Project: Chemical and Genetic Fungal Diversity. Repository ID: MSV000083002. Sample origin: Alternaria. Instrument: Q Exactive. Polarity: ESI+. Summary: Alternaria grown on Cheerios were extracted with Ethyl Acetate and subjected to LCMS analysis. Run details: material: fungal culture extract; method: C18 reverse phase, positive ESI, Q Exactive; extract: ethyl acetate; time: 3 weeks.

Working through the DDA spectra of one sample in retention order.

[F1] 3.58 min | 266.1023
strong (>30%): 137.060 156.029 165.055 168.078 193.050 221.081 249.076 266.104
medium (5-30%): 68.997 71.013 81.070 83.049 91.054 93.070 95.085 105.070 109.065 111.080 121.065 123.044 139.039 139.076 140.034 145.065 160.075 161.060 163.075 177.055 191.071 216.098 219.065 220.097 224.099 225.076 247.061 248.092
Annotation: No confident match or formula.

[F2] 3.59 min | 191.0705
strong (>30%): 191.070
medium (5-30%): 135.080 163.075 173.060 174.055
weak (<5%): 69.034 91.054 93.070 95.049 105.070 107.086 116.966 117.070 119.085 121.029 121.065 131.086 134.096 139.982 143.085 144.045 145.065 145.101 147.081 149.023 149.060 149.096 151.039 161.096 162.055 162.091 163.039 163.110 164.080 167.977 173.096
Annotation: The ion is C11H11O3+. Possibly formed in the source. (p = 1.00).
Assigned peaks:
69.034 = C4H5O+
91.054 = C7H7+
93.070 = C7H9+ loss of C4H2O3
95.049 = C6H7O+ loss of C5H4O2
105.070 = C8H9+ loss of C3H2O3
107.086 = C8H11+ loss of C3O3
117.070 = C9H9+ loss of C2H2O3
119.085 = C9H11+ loss of C2O3
121.029 = C7H5O2+ loss of C4H6O
121.065 = C8H9O+ loss of C3H2O2
135.080 = C9H11O+ loss of C2O2
145.065 = C10H9O+ loss of CH2O2
147.081 = C10H11O+ loss of CO2
149.023 = C8H5O3+ loss of C3H6
149.060 = C9H9O2+ loss of C2H2O
151.039 = C8H7O3+ loss of C3H4
163.039 = C9H7O3+ loss of C2H4
163.075 = C10H11O2+ loss of CO
173.060 = C11H9O2+ loss of H2O
191.070 = C11H11O3+ precursor

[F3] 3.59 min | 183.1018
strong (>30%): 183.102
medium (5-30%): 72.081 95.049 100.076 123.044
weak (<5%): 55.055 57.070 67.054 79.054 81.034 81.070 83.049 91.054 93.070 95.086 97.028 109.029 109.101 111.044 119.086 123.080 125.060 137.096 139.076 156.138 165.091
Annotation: The ion is C10H15O3+. (p = 0.98).
Assigned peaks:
55.055 = C4H7+
57.070 = C4H9+
67.054 = C5H7+
79.054 = C6H7+
81.034 = C5H5O+
81.070 = C6H9+
83.049 = C5H7O+
91.054 = C7H7+ loss of C3H8O3
93.070 = C7H9+ loss of C3H6O3
95.049 = C6H7O+ loss of C4H8O2
95.086 = C7H11+ loss of C3H4O3
97.028 = C5H5O2+ loss of C5H10O
109.029 = C6H5O2+ loss of C4H10O
109.101 = C8H13+ loss of C2H2O3
111.044 = C6H7O2+ loss of C4H8O
119.086 = C9H11+ loss of CH2O2 + H2O
123.044 = C7H7O2+ loss of C3H8O
123.080 = C8H11O+ loss of C2H4O2
125.060 = C7H9O2+ loss of C3H6O
137.096 = C9H13O+ loss of CH2O2
139.076 = C8H11O2+ loss of C2H4O
165.091 = C10H13O2+ loss of H2O
183.102 = C10H15O3+ precursor

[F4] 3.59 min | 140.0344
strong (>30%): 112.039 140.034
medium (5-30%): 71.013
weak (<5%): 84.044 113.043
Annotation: The ion is C6H6NO3+. (p = 1.00).
Assigned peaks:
71.013 = C3H3O2+ loss of C3H3NO
84.044 = C4H6NO+ loss of C2O2
112.039 = C5H6NO2+ loss of CO
140.034 = C6H6NO3+ precursor

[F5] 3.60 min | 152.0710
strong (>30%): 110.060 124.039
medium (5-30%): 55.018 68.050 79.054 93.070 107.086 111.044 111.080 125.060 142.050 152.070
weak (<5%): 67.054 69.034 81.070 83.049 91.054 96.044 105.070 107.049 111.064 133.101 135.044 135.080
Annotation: The ion is C8H10NO2+. (p = 1.00).
Assigned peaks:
55.018 = C3H3O+ loss of C5H7NO
68.050 = C4H6N+ loss of C4H4O2
69.034 = C4H5O+ loss of C4H5NO
79.054 = C6H7+ loss of C2H3NO2
83.049 = C5H7O+ loss of C3H3NO
93.070 = C7H9+ loss of CHNO2
96.044 = C5H6NO+ loss of C3H4O
107.049 = C7H7O+ loss of CH3NO
110.060 = C6H8NO+ loss of C2H2O
111.044 = C6H7O2+ loss of C2H3N
124.039 = C6H6NO2+ loss of C2H4
125.060 = C7H9O2+ loss of HCN
135.044 = C8H7O2+ loss of NH3
152.070 = C8H10NO2+ precursor
Possible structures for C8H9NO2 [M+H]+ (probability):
0.17 Acetaminophen, CC(=O)Nc1ccc(O)cc1
0.83 not listed

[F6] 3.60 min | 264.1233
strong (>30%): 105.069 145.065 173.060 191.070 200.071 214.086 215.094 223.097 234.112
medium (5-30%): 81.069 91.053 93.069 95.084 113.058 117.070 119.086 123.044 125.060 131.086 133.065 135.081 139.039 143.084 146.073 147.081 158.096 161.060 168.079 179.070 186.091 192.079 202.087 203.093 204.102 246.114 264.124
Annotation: The ion is C14H18NO4+. (p = 1.00).
Assigned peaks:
117.070 = C9H9+
119.086 = C9H11+
123.044 = C7H7O2+
125.060 = C7H9O2+
131.086 = C10H11+
133.065 = C9H9O+
135.081 = C9H11O+
139.039 = C7H7O3+
145.065 = C10H9O+
146.073 = C10H10O+•
147.081 = C10H11O+
158.096 = C11H12N+
161.060 = C10H9O2+
168.079 = C9H12O3+•
173.060 = C11H9O2+ loss of C3H9NO2
179.070 = C10H11O3+ loss of C4H7NO
186.091 = C12H12NO+ loss of C2H6O3
191.070 = C11H11O3+ loss of C3H7NO
192.079 = C11H12O3+•
200.071 = C12H10NO2+ loss of C2H8O2
202.087 = C12H12NO2+ loss of C2H6O2
204.102 = C12H14NO2+ loss of C2H4O2
214.086 = C13H12NO2+ loss of CH6O2
215.094 = C13H13NO2+•
223.097 = C12H15O4+ loss of C2H3N
234.112 = C13H16NO3+ loss of CH2O
264.124 = C14H18NO4+ precursor

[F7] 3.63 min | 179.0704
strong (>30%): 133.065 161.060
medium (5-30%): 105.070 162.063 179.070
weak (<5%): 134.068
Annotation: The ion is C10H11O3+. Class: Cinnamic acids and derivatives. (p = 1.00).
Assigned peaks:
105.070 = C8H9+ loss of C2H2O3
133.065 = C9H9O+ loss of CH2O2
161.060 = C10H9O2+ loss of H2O
179.070 = C10H11O3+ precursor

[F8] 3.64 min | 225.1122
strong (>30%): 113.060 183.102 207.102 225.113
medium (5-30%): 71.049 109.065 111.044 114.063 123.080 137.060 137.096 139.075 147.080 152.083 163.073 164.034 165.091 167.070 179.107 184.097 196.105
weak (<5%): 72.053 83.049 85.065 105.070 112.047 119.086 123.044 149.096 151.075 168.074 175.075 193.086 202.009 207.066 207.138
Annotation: The ion is C12H17O4+. (p = 1.00).
Assigned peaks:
71.049 = C4H7O+
83.049 = C5H7O+
85.065 = C5H9O+
105.070 = C8H9+
109.065 = C7H9O+
111.044 = C6H7O2+
113.060 = C6H9O2+
119.086 = C9H11+
123.044 = C7H7O2+
123.080 = C8H11O+
137.060 = C8H9O2+ loss of C4H8O2
137.096 = C9H13O+ loss of C3H4O3
139.075 = C8H11O2+ loss of C4H6O2
147.080 = C10H11O+ loss of C2H6O3
149.096 = C10H13O+ loss of C2H4O3
151.075 = C9H11O2+ loss of C3H6O2
165.091 = C10H13O2+ loss of C2H4O2
167.070 = C9H11O3+ loss of C3H6O
175.075 = C11H11O2+ loss of CH6O2
179.107 = C11H15O2+ loss of CH2O2
183.102 = C10H15O3+ loss of C2H2O
193.086 = C11H13O3+ loss of CH4O
207.102 = C12H15O3+ loss of H2O
225.113 = C12H17O4+ precursor
